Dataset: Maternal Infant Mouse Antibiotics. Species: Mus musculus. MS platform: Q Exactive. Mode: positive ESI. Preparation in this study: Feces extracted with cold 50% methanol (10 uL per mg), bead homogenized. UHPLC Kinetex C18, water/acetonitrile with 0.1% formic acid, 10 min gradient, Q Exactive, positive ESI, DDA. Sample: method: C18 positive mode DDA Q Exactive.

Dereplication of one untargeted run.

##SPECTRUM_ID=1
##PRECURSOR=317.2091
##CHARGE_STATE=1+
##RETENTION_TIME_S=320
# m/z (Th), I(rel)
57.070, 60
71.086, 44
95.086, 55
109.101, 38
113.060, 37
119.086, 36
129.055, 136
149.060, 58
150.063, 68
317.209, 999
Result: Composition C18H30NaO3+; not identified further. Another ion of the same compound would help confirm this. Confidence 0.98.
Peak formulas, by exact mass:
- m/z 57.070 C4H9+
- m/z 71.086 C5H11+
- m/z 95.086 C7H11+
- m/z 109.101 C8H13+
- m/z 113.060 C6H9O2+
- m/z 119.086 C9H11+
- m/z 129.055 C6H9O3+
- m/z 149.060 C9H9O2+
- m/z 317.209 C18H30NaO3+ (precursor)

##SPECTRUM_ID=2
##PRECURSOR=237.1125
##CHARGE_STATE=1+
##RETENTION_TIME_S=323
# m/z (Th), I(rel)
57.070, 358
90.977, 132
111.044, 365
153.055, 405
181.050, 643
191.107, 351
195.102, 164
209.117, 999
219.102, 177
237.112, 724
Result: Composition C13H17O4+; not identified further. Confidence 0.99.
Peak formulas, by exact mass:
- m/z 57.070 C4H9+
- m/z 111.044 C6H7O2+
- m/z 153.055 C8H9O3+ (loss of C5H8O)
- m/z 181.050 C9H9O4+ (loss of C4H8)
- m/z 191.107 C12H15O2+ (loss of CH2O2)
- m/z 195.102 C11H15O3+ (loss of C2H2O)
- m/z 209.117 C12H17O3+ (loss of CO)
- m/z 219.102 C13H15O3+ (loss of H2O)
- m/z 237.112 C13H17O4+ (precursor)

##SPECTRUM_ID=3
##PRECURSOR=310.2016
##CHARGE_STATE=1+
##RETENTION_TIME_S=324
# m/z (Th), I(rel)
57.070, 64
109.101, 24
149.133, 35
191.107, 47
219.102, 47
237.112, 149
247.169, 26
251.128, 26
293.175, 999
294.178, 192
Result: Ion C17H28NO4+, likely [M+NH4]+ of C17H24O4; structure open. Confidence 0.98.
Peak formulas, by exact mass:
- m/z 57.070 C4H9+
- m/z 191.107 C12H15O2+
- m/z 237.112 C13H17O4+ (loss of C4H11N)
- m/z 293.175 C17H25O4+ (loss of NH3)

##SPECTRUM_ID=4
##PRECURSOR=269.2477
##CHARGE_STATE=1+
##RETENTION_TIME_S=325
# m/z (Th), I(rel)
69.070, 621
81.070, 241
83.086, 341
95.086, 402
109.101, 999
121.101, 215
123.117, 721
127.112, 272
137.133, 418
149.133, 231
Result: Ion C17H33O2+, likely [M+H]+ of C17H32O2; structure open. Confidence 0.86.
Peak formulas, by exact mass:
- m/z 69.070 C5H9+
- m/z 81.070 C6H9+
- m/z 83.086 C6H11+
- m/z 95.086 C7H11+
- m/z 109.101 C8H13+
- m/z 121.101 C9H13+
- m/z 123.117 C9H15+
- m/z 127.112 C8H15O+
- m/z 137.133 C10H17+
Possible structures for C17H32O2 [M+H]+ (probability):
- CC(O)CC1C(C)(O)CCC2C(C)(C)CCCC21C: 0.16
- other: 0.84

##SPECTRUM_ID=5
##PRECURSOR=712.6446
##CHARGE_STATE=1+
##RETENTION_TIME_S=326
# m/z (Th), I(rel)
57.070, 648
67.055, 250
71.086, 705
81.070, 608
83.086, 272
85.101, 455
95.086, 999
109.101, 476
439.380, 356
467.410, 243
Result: [M+NH4]+ of TG 40:0, C43H82O6 (rule-based lipid annotation). Only the total of carbons and double bonds is known.
Peak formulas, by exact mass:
- m/z 57.070 C4H9+
- m/z 67.055 C5H7+
- m/z 71.086 C5H11+
- m/z 81.070 C6H9+
- m/z 83.086 C6H11+
- m/z 85.101 C6H13+
- m/z 95.086 C7H11+
- m/z 109.101 C8H13+
- m/z 439.380 C27H51O4+
- m/z 467.410 C29H55O4+

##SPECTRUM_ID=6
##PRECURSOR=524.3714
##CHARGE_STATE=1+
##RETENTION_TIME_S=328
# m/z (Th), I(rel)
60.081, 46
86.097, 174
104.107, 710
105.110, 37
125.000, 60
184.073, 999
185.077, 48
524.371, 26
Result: LPC 18:0, C26H54NO7P, [M+H]+; lysophosphatidylcholine by its class-specific fragments. The spectrum gives chain length, not branching or attachment site.
Peak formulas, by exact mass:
- m/z 60.081 C3H10N+
- m/z 86.097 C5H12N+
- m/z 104.107 C5H14NO+
- m/z 125.000 C2H6O4P+
- m/z 184.073 C5H15NO4P+
- m/z 524.371 C26H55NO7P+ (precursor)

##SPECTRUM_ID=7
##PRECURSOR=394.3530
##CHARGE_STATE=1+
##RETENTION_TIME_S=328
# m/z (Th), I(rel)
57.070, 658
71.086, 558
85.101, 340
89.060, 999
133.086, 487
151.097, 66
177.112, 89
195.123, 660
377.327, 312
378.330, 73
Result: Ion C21H48NO5+, likely [M+NH4]+ of C21H44O5; structure open. Confidence 0.99.
Peak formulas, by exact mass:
- m/z 57.070 C4H9+
- m/z 71.086 C5H11+
- m/z 85.101 C6H13+
- m/z 151.097 C6H15O4+
- m/z 195.123 C8H19O5+
- m/z 377.327 C21H45O5+ (loss of NH3)
Possible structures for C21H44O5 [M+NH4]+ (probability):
- 2-[2-[2-(2-tridecoxyethoxy)ethoxy]ethoxy]ethanol, CCCCCCCCCCCCCOCCOCCOCCOCCO: 0.30
- 2-[2-[2-[2-(11-methyldodecoxy)ethoxy]ethoxy]ethoxy]ethanol, CC(C)CCCCCCCCCCOCCOCCOCCOCCO: 0.05
- other: 0.65

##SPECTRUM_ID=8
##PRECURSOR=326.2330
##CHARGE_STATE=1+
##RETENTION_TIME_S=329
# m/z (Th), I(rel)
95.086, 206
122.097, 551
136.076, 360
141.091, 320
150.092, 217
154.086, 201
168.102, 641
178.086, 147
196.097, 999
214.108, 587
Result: Ion C18H32NO4+, likely [M+H]+ of C18H31NO4; structure open. Confidence 0.96.
Peak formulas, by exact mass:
- m/z 95.086 C7H11+
- m/z 122.097 C8H12N+
- m/z 136.076 C8H10NO+
- m/z 141.091 C8H13O2+
- m/z 150.092 C9H12NO+
- m/z 154.086 C8H12NO2+
- m/z 168.102 C9H14NO2+
- m/z 178.086 C10H12NO2+
- m/z 196.097 C10H14NO3+
- m/z 214.108 C10H16NO4+

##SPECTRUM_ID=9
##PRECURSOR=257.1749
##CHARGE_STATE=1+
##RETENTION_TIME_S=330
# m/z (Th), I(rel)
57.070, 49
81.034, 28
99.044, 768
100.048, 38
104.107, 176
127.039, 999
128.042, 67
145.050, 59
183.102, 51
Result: Ion C14H25O4+, likely [M+H]+ of C14H24O4; structure open. Confidence 0.98.
Peak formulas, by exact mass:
- m/z 57.070 C4H9+
- m/z 99.044 C5H7O2+
- m/z 127.039 C6H7O3+
- m/z 145.050 C6H9O4+
- m/z 183.102 C10H15O3+ (loss of C4H10O)

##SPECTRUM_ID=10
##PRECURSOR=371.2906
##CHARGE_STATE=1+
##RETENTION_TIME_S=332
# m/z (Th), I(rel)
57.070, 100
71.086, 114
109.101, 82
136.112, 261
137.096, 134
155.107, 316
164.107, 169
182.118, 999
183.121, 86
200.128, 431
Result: Ion C20H39N2O4+, likely [M+NH4]+ of C20H35NO4; structure open. Confidence 0.97.
Peak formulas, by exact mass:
- m/z 57.070 C4H9+
- m/z 71.086 C5H11+
- m/z 109.101 C8H13+
- m/z 136.112 C9H14N+
- m/z 137.096 C9H13O+
- m/z 155.107 C9H15O2+
- m/z 164.107 C10H14NO+
- m/z 182.118 C10H16NO2+
- m/z 200.128 C10H18NO3+

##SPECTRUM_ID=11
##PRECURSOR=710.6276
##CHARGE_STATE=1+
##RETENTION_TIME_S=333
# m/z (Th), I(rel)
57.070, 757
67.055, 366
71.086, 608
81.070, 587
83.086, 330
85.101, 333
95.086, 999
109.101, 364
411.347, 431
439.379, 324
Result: Level 3: TG 40:1 | C43H80O6 | [M+NH4]+.
Peak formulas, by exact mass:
- m/z 57.070 C4H9+
- m/z 67.055 C5H7+
- m/z 71.086 C5H11+
- m/z 81.070 C6H9+
- m/z 83.086 C6H11+
- m/z 85.101 C6H13+
- m/z 95.086 C7H11+
- m/z 109.101 C8H13+
- m/z 411.347 C25H47O4+
- m/z 439.379 C27H51O4+

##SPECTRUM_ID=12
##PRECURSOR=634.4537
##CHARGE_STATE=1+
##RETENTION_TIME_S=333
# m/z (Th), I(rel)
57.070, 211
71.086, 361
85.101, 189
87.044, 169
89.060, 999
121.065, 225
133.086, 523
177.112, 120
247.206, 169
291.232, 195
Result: Composition C33H64NO10+; not identified further. Confidence 1.00.
Peak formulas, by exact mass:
- m/z 57.070 C4H9+
- m/z 71.086 C5H11+
- m/z 85.101 C6H13+
- m/z 87.044 C4H7O2+
- m/z 89.060 C4H9O2+
- m/z 121.065 C8H9O+
- m/z 133.086 C6H13O3+
- m/z 177.112 C8H17O4+
- m/z 247.206 C17H27O+
- m/z 291.232 C19H31O2+

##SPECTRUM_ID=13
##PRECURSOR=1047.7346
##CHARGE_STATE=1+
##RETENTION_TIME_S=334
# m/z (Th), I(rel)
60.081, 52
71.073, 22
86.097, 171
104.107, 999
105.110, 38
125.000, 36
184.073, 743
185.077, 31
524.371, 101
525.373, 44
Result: Composition C52H109N2O14P2+; not identified further. Confidence 0.99.
Peak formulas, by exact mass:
- m/z 60.081 C3H10N+
- m/z 86.097 C5H12N+
- m/z 104.107 C5H14NO+
- m/z 184.073 C5H15NO4P+

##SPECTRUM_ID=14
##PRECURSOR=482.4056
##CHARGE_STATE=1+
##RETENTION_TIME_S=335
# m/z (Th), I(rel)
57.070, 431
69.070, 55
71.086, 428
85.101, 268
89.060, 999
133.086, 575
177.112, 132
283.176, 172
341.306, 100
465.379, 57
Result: Ion C25H56NO7+, likely [M+NH4]+ of C25H52O7; structure open. Confidence 0.99.
Peak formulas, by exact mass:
- m/z 57.070 C4H9+
- m/z 69.070 C5H9+
- m/z 71.086 C5H11+
- m/z 85.101 C6H13+
- m/z 283.176 C12H27O7+
- m/z 465.379 C25H53O7+ (loss of NH3)
Possible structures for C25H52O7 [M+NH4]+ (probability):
- CCCCCCCCCCCCCOCCOCCOCCOCCOCCOCCO: 0.30
- CC(C)CCCCCCCCCCOCCOCCOCCOCCOCCOCCO: 0.11
- other: 0.59

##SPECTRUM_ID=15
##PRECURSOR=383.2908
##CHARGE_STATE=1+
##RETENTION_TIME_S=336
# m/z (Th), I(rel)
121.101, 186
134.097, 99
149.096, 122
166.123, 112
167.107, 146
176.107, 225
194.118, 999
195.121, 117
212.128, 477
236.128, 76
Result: Ion C21H39N2O4+, likely [M+NH4]+ of C21H35NO4; structure open. Confidence 0.97.
Peak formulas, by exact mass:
- m/z 121.101 C9H13+
- m/z 134.097 C9H12N+
- m/z 149.096 C10H13O+
- m/z 166.123 C10H16NO+
- m/z 167.107 C10H15O2+
- m/z 176.107 C11H14NO+
- m/z 194.118 C11H16NO2+
- m/z 212.128 C11H18NO3+

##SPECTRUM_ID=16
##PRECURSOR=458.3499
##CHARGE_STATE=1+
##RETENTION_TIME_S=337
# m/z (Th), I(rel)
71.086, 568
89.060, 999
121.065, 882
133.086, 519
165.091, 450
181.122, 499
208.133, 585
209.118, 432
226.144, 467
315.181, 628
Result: Composition C25H48NO6+; not identified further. Class: Benzene and substituted derivatives. Confidence 1.00.
Peak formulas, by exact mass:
- m/z 71.086 C5H11+
- m/z 121.065 C8H9O+
- m/z 165.091 C10H13O2+
- m/z 181.122 C11H17O2+
- m/z 208.133 C12H18NO2+
- m/z 209.118 C12H17O3+
- m/z 226.144 C12H20NO3+
- m/z 315.181 C16H27O6+

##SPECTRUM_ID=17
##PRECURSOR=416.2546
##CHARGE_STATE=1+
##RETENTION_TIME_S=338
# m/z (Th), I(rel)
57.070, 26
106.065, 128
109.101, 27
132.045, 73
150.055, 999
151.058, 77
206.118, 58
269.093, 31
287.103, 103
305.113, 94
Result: Ion C23H34N3O4+, likely [M+NH4]+ of C23H30N2O4; structure open. Confidence 0.95.
Peak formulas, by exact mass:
- m/z 106.065 C7H8N+
- m/z 132.045 C8H6NO+
- m/z 150.055 C8H8NO2+
- m/z 206.118 C12H16NO2+
- m/z 287.103 C15H15N2O4+
Possible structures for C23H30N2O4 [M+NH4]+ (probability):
- CC(C)COC(=O)Nc1ccc(Cc2ccc(NC(=O)OCC(C)C)cc2)cc1: 0.10
- CC(C)(C)OC(=O)Nc1ccc(Cc2ccc(NC(=O)OC(C)(C)C)cc2)cc1: 0.09
- CCC(C)OC(=O)Nc1ccc(Cc2ccc(NC(=O)OC(C)CC)cc2)cc1: 0.06
- CCCCOC(=O)Nc1ccc(Cc2ccc(NC(=O)OCCCC)cc2)cc1: 0.05
- CC(C)(C)OC(=O)c1cc(Cc2ccc(N)c(C(=O)OC(C)(C)C)c2)ccc1N: 0.03
- other: 0.67

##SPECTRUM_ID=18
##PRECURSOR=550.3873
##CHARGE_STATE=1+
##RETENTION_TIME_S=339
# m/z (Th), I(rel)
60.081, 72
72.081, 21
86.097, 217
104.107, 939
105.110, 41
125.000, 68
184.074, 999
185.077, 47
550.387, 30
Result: [M+H]+ of LPC 20:1, C28H56NO7P (rule-based lipid annotation).
Peak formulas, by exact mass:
- m/z 60.081 C3H10N+
- m/z 86.097 C5H12N+
- m/z 104.107 C5H14NO+
- m/z 125.000 C2H6O4P+
- m/z 184.074 C5H15NO4P+
- m/z 550.387 C28H57NO7P+ (precursor)

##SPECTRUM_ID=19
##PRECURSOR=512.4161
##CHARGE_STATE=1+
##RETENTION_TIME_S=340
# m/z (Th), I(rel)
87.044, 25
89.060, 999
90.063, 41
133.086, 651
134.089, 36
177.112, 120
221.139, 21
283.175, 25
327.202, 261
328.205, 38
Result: Ion C26H58NO8+, likely [M+NH4]+ of C26H54O8; structure open. Class: Organooxygen compounds. Confidence 0.96.
Peak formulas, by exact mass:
- m/z 89.060 C4H9O2+
- m/z 133.086 C6H13O3+
- m/z 177.112 C8H17O4+
- m/z 327.202 C14H31O8+
Possible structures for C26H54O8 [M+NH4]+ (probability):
- Dodecylheptaglycol, CCCCCCCCCCCCOCCOCCOCCOCCOCCOCCOCCO: 0.30
- CCCCCCCCCCC(C)OCCOCCOCCOCCOCCOCCOCCO (in silico): 0.05
- other: 0.65

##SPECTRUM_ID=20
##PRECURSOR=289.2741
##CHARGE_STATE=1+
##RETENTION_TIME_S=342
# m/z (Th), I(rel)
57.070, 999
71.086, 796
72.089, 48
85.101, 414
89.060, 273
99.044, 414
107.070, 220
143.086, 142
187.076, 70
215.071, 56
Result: Ion C17H37O3+, likely [M+H]+ of C17H36O3; structure open. Class: Organooxygen compounds. Confidence 0.98.
Peak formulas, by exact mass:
- m/z 57.070 C4H9+
- m/z 71.086 C5H11+
- m/z 85.101 C6H13+
- m/z 107.070 C4H11O3+
Possible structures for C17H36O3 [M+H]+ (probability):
- 2-(2-tridecoxyethoxy)ethanol, CCCCCCCCCCCCCOCCOCCO: 0.49
- 2-[2-(11-methyldodecoxy)ethoxy]ethanol, CC(C)CCCCCCCCCCOCCOCCO: 0.06
- CCC(C)CCCCCCCCCOCCOCCO (in silico): 0.03
- other: 0.42

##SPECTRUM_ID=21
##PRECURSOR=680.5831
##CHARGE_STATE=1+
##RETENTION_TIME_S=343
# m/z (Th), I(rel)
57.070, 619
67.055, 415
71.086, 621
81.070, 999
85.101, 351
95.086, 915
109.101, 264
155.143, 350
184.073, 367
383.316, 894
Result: [M+NH4]+ of TG 38:2, C41H74O6 (rule-based lipid annotation). Only the total of carbons and double bonds is known.
Peak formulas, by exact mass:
- m/z 57.070 C4H9+
- m/z 67.055 C5H7+
- m/z 71.086 C5H11+
- m/z 81.070 C6H9+
- m/z 85.101 C6H13+
- m/z 95.086 C7H11+
- m/z 109.101 C8H13+
- m/z 155.143 C10H19O+
- m/z 383.316 C23H43O4+

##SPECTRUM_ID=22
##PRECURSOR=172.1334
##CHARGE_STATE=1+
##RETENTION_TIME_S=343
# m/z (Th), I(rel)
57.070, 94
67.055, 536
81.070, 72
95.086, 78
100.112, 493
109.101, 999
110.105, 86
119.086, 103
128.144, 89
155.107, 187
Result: Composition C9H18NO2+; not identified further. Confidence 1.00.
Peak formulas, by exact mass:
- m/z 57.070 C4H9+
- m/z 67.055 C5H7+
- m/z 81.070 C6H9+ (loss of C3H9NO2)
- m/z 95.086 C7H11+ (loss of C2H7NO2)
- m/z 109.101 C8H13+ (loss of CH5NO2)
- m/z 119.086 C9H11+ (loss of 2 H2O + NH3)
- m/z 155.107 C9H15O2+ (loss of NH3)

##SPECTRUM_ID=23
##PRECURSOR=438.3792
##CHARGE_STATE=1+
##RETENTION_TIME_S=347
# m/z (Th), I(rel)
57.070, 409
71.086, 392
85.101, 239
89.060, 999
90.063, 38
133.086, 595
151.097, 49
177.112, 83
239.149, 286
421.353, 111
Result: Ion C23H52NO6+, likely [M+NH4]+ of C23H48O6; structure open. Confidence 0.99.
Peak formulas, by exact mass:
- m/z 57.070 C4H9+
- m/z 71.086 C5H11+
- m/z 85.101 C6H13+
- m/z 151.097 C6H15O4+
- m/z 239.149 C10H23O6+
- m/z 421.353 C23H49O6+ (loss of NH3)
Possible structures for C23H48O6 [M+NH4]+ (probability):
- 2-[2-[2-[2-(2-tridecoxyethoxy)ethoxy]ethoxy]ethoxy]ethanol, CCCCCCCCCCCCCOCCOCCOCCOCCOCCO: 0.30
- other: 0.70

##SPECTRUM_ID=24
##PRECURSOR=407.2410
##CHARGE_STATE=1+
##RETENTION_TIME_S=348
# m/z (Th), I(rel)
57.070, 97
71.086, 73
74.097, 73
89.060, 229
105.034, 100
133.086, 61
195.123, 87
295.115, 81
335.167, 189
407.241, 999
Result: Ion C21H36NaO6+, likely [M+Na]+ of C21H36O6; structure open. Another ion of the same compound would help confirm this. Confidence 0.91.
Peak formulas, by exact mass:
- m/z 57.070 C4H9+
- m/z 71.086 C5H11+
- m/z 105.034 C7H5O+
- m/z 195.123 C8H19O5+
- m/z 295.115 C13H20NaO6+
- m/z 407.241 C21H36NaO6+ (precursor)

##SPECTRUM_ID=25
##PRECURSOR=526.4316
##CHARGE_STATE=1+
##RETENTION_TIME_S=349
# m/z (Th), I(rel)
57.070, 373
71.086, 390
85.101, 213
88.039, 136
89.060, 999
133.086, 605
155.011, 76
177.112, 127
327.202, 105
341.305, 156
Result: Ion C27H60NO8+, likely [M+NH4]+ of C27H56O8; structure open. Class: Organooxygen compounds. Confidence 0.92.
Peak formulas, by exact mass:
- m/z 57.070 C4H9+
- m/z 71.086 C5H11+
- m/z 85.101 C6H13+
- m/z 327.202 C14H31O8+
Possible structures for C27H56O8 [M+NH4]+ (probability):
- CCCCCCCCCCCCCOCCOCCOCCOCCOCCOCCOCCO: 0.30
- CC(C)CCCCCCCCCCOCCOCCOCCOCCOCCOCCOCCO: 0.09
- other: 0.61

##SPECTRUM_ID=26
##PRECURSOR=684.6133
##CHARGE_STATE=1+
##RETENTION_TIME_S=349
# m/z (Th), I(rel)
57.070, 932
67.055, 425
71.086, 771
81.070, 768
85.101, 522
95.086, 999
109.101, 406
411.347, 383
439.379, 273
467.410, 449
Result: Level 3: TG 38:0 | C41H78O6 | [M+NH4]+.
Peak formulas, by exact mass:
- m/z 57.070 C4H9+
- m/z 67.055 C5H7+
- m/z 71.086 C5H11+
- m/z 81.070 C6H9+
- m/z 85.101 C6H13+
- m/z 95.086 C7H11+
- m/z 109.101 C8H13+
- m/z 411.347 C25H47O4+
- m/z 439.379 C27H51O4+
- m/z 467.410 C29H55O4+

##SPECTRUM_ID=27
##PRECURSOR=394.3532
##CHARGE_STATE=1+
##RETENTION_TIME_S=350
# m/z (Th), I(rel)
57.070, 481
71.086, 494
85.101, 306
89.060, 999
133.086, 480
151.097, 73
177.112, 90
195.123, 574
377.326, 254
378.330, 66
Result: Ion C21H48NO5+, likely [M+NH4]+ of C21H44O5; structure open. Confidence 0.99.
Peak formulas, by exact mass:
- m/z 57.070 C4H9+
- m/z 71.086 C5H11+
- m/z 85.101 C6H13+
- m/z 151.097 C6H15O4+
- m/z 195.123 C8H19O5+
- m/z 377.326 C21H45O5+ (loss of NH3)
Possible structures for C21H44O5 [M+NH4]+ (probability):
- 2-[2-[2-(2-tridecoxyethoxy)ethoxy]ethoxy]ethanol, CCCCCCCCCCCCCOCCOCCOCCOCCO: 0.30
- 2-[2-[2-[2-(11-methyldodecoxy)ethoxy]ethoxy]ethoxy]ethanol, CC(C)CCCCCCCCCCOCCOCCOCCOCCO: 0.05
- other: 0.65

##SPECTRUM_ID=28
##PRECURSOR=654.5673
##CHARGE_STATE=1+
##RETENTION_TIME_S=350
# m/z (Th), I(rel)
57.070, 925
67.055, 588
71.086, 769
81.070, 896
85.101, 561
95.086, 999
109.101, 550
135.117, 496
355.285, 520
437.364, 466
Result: Lipid: TG 36:1 (C39H72O6, [M+NH4]+).
Peak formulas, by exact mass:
- m/z 57.070 C4H9+
- m/z 67.055 C5H7+
- m/z 71.086 C5H11+
- m/z 81.070 C6H9+
- m/z 85.101 C6H13+
- m/z 95.086 C7H11+
- m/z 109.101 C8H13+
- m/z 135.117 C10H15+
- m/z 355.285 C21H39O4+
- m/z 437.364 C27H49O4+

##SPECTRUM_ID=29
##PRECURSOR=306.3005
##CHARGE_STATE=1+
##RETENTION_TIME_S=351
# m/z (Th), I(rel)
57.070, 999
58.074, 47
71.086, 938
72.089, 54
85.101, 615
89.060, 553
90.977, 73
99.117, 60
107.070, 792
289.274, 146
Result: Ion C17H40NO3+, likely [M+NH4]+ of C17H36O3; structure open. Confidence 0.98.
Peak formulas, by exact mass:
- m/z 57.070 C4H9+
- m/z 71.086 C5H11+
- m/z 85.101 C6H13+
- m/z 99.117 C7H15+
- m/z 107.070 C4H11O3+
- m/z 289.274 C17H37O3+ (loss of NH3)
Possible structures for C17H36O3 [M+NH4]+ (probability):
- 2-(2-tridecoxyethoxy)ethanol, CCCCCCCCCCCCCOCCOCCO: 0.17
- other: 0.83

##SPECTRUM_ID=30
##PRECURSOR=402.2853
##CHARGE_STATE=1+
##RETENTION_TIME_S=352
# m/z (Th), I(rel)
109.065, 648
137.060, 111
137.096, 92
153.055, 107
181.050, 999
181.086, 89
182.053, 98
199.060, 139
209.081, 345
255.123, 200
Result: Ion C21H40NO6+, likely [M+NH4]+ of C21H36O6; structure open. Confidence 0.94.
Peak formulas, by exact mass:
- m/z 109.065 C7H9O+
- m/z 137.060 C8H9O2+
- m/z 137.096 C9H13O+
- m/z 153.055 C8H9O3+
- m/z 181.050 C9H9O4+
- m/z 181.086 C10H13O3+
- m/z 199.060 C9H11O5+
- m/z 209.081 C11H13O4+
Possible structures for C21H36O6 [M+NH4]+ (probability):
- tributyl cyclohexane-1,2,4-tricarboxylate, CCCCOC(=O)C1CCC(C(=O)OCCCC)C(C(=O)OCCCC)C1: 0.22
- tributyl cyclohexane-1,2,3-tricarboxylate, CCCCOC(=O)C1CCCC(C(=O)OCCCC)C1C(=O)OCCCC: 0.13
- tributyl cyclohexane-1,3,5-tricarboxylate, CCCCOC(=O)C1CC(C(=O)OCCCC)CC(C(=O)OCCCC)C1: 0.11
- tris(2-methylpropyl) cyclohexane-1,2,3-tricarboxylate, CC(C)COC(=O)C1CCCC(C(=O)OCC(C)C)C1C(=O)OCC(C)C: 0.09
- tris(2-methylpropyl) cyclohexane-1,3,5-tricarboxylate, CC(C)COC(=O)C1CC(C(=O)OCC(C)C)CC(C(=O)OCC(C)C)C1: 0.07
- other: 0.38

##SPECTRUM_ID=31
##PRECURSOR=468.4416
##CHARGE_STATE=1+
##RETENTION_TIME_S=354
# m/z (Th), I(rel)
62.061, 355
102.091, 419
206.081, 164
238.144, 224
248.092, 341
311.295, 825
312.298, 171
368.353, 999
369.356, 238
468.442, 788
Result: Ion C29H58NO3+, likely [M+H]+ of C29H57NO3; structure open. Confidence 0.92.
Peak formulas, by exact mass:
- m/z 62.061 C2H8NO+
- m/z 102.091 C5H12NO+
- m/z 311.295 C20H39O2+
- m/z 368.353 C23H46NO2+
- m/z 468.442 C29H58NO3+ (precursor)
Possible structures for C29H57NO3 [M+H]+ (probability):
- CCCCCCCCCCCCCCCCCC(=O)OCCN1C(C)(C)CC(O)CC1(C)C: 0.49
- other: 0.51

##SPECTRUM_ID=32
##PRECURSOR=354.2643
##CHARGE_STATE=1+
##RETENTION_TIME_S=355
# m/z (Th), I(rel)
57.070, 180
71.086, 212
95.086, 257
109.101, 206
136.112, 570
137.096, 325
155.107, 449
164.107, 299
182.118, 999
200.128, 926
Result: Composition C20H36NO4+; not identified further. Confidence 1.00.
Peak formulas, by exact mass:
- m/z 57.070 C4H9+
- m/z 71.086 C5H11+
- m/z 95.086 C7H11+
- m/z 109.101 C8H13+
- m/z 136.112 C9H14N+
- m/z 137.096 C9H13O+
- m/z 155.107 C9H15O2+
- m/z 164.107 C10H14NO+
- m/z 182.118 C10H16NO2+
- m/z 200.128 C10H18NO3+

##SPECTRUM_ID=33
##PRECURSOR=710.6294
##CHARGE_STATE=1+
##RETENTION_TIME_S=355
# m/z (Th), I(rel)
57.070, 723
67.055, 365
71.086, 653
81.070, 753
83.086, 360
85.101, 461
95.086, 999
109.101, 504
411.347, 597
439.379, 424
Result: Level 3: TG 40:1 | C43H80O6 | [M+NH4]+. Only the total of carbons and double bonds is known.
Peak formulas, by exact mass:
- m/z 57.070 C4H9+
- m/z 67.055 C5H7+
- m/z 71.086 C5H11+
- m/z 81.070 C6H9+
- m/z 83.086 C6H11+
- m/z 85.101 C6H13+
- m/z 95.086 C7H11+
- m/z 109.101 C8H13+
- m/z 411.347 C25H47O4+
- m/z 439.379 C27H51O4+

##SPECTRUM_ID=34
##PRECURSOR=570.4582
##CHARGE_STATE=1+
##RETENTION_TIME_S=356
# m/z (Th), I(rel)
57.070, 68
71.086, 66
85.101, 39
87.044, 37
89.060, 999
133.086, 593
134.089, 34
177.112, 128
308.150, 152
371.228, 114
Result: Ion C29H64NO9+, likely [M+NH4]+ of C29H60O9; structure open. Confidence 0.95.
Peak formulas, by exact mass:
- m/z 57.070 C4H9+
- m/z 71.086 C5H11+
- m/z 89.060 C4H9O2+
- m/z 133.086 C6H13O3+
- m/z 177.112 C8H17O4+
- m/z 371.228 C16H35O9+
Possible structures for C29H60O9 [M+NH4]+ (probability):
- CCCCCCCCCCCC(C)OCCOCCOCCOCCOCCOCCOCCOCCO: 0.26
- CCCCCCCCCCCCCOCCOCCOCCOCCOCCOCCOCCOCCO: 0.14
- CCCCCCCCCCC(CC)OCCOCCOCCOCCOCCOCCOCCOCCO (in silico): 0.04
- CCCCCCC(CCCCCC)OCCOCCOCCOCCOCCOCCOCCOCCO (in silico): 0.03
- other: 0.53

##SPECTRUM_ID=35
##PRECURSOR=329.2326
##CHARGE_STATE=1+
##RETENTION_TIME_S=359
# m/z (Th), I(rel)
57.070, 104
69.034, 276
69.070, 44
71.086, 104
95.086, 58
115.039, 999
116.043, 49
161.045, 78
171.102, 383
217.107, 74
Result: Ion C18H33O5+, likely [M+H]+ of C18H32O5; structure open. Confidence 0.93.
Peak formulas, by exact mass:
- m/z 57.070 C4H9+
- m/z 69.034 C4H5O+
- m/z 69.070 C5H9+
- m/z 71.086 C5H11+
- m/z 95.086 C7H11+
- m/z 115.039 C5H7O3+
- m/z 161.045 C6H9O5+
- m/z 171.102 C9H15O3+
- m/z 217.107 C10H17O5+

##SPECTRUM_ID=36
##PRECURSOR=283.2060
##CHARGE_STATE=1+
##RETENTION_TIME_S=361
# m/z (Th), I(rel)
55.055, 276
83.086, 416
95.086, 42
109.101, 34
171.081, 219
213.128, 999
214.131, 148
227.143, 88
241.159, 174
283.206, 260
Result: Composition C20H27O+; not identified further. Confidence 1.00.
Peak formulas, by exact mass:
- m/z 55.055 C4H7+
- m/z 83.086 C6H11+
- m/z 95.086 C7H11+
- m/z 171.081 C12H11O+
- m/z 213.128 C15H17O+ (loss of C5H10)
- m/z 227.143 C16H19O+ (loss of C4H8)
- m/z 241.159 C17H21O+ (loss of C3H6)
- m/z 283.206 C20H27O+ (precursor)
Possible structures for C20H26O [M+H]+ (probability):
- CC(C)=CCCc1c(C)ccc2cc(C(C)C)c(O)cc12: 0.08
- 5,5,9-trimethyl-3-propan-2-yl-7,8-dihydro-6H-anthracen-2-ol, Cc1c2c(cc3cc(C(C)C)c(O)cc13)C(C)(C)CCC2: 0.07
- other: 0.85

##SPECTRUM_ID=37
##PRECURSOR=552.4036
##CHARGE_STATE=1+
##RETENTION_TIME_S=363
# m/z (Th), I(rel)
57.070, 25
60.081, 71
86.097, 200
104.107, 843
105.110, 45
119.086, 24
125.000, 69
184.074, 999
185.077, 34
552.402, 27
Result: [M+H]+ of LPC 20:0, C28H58NO7P (rule-based lipid annotation).
Peak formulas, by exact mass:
- m/z 60.081 C3H10N+
- m/z 86.097 C5H12N+
- m/z 104.107 C5H14NO+
- m/z 125.000 C2H6O4P+
- m/z 184.074 C5H15NO4P+
- m/z 552.402 C28H59NO7P+ (precursor)

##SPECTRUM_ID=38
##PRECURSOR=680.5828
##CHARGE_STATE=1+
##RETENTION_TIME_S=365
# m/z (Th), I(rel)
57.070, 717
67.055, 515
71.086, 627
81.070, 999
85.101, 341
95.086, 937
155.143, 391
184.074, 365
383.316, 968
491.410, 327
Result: Lipid: TG 38:2 (C41H74O6, [M+NH4]+). Only the total of carbons and double bonds is known.
Peak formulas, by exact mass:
- m/z 57.070 C4H9+
- m/z 67.055 C5H7+
- m/z 71.086 C5H11+
- m/z 81.070 C6H9+
- m/z 85.101 C6H13+
- m/z 95.086 C7H11+
- m/z 155.143 C10H19O+
- m/z 383.316 C23H43O4+
- m/z 491.410 C31H55O4+
